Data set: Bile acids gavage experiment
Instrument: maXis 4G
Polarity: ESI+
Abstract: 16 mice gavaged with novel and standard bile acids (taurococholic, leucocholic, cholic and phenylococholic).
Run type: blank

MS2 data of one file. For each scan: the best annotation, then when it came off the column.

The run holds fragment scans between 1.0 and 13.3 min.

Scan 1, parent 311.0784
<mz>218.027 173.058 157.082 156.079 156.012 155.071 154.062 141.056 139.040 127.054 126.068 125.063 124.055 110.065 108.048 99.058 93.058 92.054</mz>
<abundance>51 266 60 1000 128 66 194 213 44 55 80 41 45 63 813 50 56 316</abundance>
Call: Sulfadimethoxine, C12H14N4O4S, [M+H]+, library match (level 2). SMILES COc1cc(NS(=O)(=O)c2ccc(N)cc2)nc(OC)n1 No standard was run, so an isomer is possible. It comes off at 4.3 min.
Assigned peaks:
- m/z 92.054 C3H10NS+
- m/z 108.048 C3H10NOS+
- m/z 127.054 C10H7+
- m/z 141.056 C7H9O3+
- m/z 154.062 C6H8N3O2+ (*Nc1cc(OC)nc(OC)n1)
- m/z 155.071 C8H11O3+
- m/z 156.012 C6H6NO2S+ (*S(=O)(=O)c1ccc(N)cc1)
- m/z 173.058 C9H7N3O+•
- m/z 218.027 C11H8NO2S+ (CH7N3O2 lost)

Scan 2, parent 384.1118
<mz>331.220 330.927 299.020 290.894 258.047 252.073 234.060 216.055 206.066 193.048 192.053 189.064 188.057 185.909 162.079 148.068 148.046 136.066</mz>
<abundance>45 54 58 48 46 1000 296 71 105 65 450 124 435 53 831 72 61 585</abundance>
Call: S-N6-succinyladenosine, O=C(O)CC(Nc1ncnc2c1ncn2C1OC(CO)C(O)C1O)C(=O)O; C14H17N5O8, [M+H]+. No standard was run. Likely class: Purine nucleosides. (p = 0.92). It comes off at 2.4 min.
Assigned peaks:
- m/z 162.079 C7H8N5+
- m/z 188.057 C8H6N5O+
- m/z 206.066 C7H12NO6+
- m/z 252.073 C9H10N5O4+ (*n1cnc2c(NC(CC(=O)O)C(=O)O)ncnc21)
- m/z 258.047 C7H8N5O6+
Structure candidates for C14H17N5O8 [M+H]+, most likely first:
- S-N6-succinyladenosine, O=C(O)CC(Nc1ncnc2c1ncn2C1OC(CO)C(O)C1O)C(=O)O: 0.92
- something else: 0.08

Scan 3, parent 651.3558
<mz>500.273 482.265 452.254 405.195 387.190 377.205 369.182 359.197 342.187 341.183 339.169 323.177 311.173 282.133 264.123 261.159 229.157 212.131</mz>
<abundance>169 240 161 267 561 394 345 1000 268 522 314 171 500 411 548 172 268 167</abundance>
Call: Ion C32H51N4O10+, likely [M+H]+ of C32H50N4O10; structure open. Likely class: Carboxylic acids and derivatives. (p = 0.94). It comes off at 4.0 min.
Assigned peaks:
- m/z 212.131 C14H16N2+•
- m/z 261.159 C15H21N2O2+
- m/z 264.123 C14H18NO4+
- m/z 282.133 C14H20NO5+
- m/z 323.177 C20H23N2O2+
- m/z 359.197 C20H27N2O4+
- m/z 369.182 C21H25N2O4+
- m/z 405.195 C22H29O7+
Structure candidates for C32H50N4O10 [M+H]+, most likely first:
- CC(C)CC(NC(=O)C(Cc1ccccc1)NCC(=O)C(O)C(O)C(O)CO)C(=O)NC(CC(C)C)C(=O)N1CCCC1C(=O)O (in silico): 0.18
- something else: 0.82

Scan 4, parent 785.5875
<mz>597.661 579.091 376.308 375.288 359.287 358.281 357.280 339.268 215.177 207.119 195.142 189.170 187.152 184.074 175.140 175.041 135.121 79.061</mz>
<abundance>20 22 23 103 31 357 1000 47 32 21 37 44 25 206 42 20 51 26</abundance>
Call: Ion formula C48H81O8+; adduct and structure open. Likely class: Steroids and steroid derivatives. (p = 1.00). It comes off at 6.2 min.
Assigned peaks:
- m/z 184.074 C9H12O4+•
- m/z 339.268 C24H35O+
- m/z 357.280 C24H37O2+
- m/z 375.288 C24H39O3+

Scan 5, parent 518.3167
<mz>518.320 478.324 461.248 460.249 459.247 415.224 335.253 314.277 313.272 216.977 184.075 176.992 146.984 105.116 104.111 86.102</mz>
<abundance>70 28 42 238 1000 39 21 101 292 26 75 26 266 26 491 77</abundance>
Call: Lipid LPC 16:0 (C24H50NO7P, [M+Na]+); chains and positions are not fixed. (p = 0.96). It comes off at 6.6 min.
Assigned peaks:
- m/z 146.984 C4H4O4P+
- m/z 313.272 C19H37O3+
- m/z 459.247 C21H41NaO7P+ (C3H9N lost)
- m/z 518.320 C24H50NNaO7P+ (precursor)

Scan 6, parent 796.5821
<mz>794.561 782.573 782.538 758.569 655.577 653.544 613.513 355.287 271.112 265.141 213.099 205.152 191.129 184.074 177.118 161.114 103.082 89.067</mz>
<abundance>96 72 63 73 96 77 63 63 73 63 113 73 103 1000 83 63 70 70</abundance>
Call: Ion formula C45H83NO8P+; adduct and structure open. Likely class: Glycerophospholipids. (p = 0.99). It comes off at 8.9 min.
Assigned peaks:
- m/z 184.074 C5H15NO4P+
- m/z 191.129 C9H19O4+
- m/z 213.099 C10H15NO4+•
- m/z 655.577 C40H80O4P+
- m/z 758.569 C42H81NO8P+ (C3H2 lost)
- m/z 782.573 C44H81NO8P+ (CH2 lost)

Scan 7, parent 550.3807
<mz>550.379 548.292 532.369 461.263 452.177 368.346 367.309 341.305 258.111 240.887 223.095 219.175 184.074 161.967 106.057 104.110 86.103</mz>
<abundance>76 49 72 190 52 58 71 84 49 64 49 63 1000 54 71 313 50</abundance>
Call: Lipid LPC 20:1 (C28H56NO7P, [M+H]+); chains and positions are not fixed. (p = 0.93). It comes off at 7.4 min.
Assigned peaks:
- m/z 184.074 C5H15NO4P+
- m/z 219.175 C15H23O+
- m/z 341.305 C21H41O3+

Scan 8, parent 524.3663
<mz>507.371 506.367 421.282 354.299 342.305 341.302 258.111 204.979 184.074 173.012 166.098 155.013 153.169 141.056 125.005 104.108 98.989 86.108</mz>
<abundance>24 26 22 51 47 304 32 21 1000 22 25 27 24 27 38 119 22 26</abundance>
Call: Lipid: LPC 18:0 (C26H54NO7P, [M+H]+). It comes off at 7.3 min.
Assigned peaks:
- m/z 104.108 C5H14NO+
- m/z 184.074 C5H15NO4P+
- m/z 354.299 C21H40NO3+
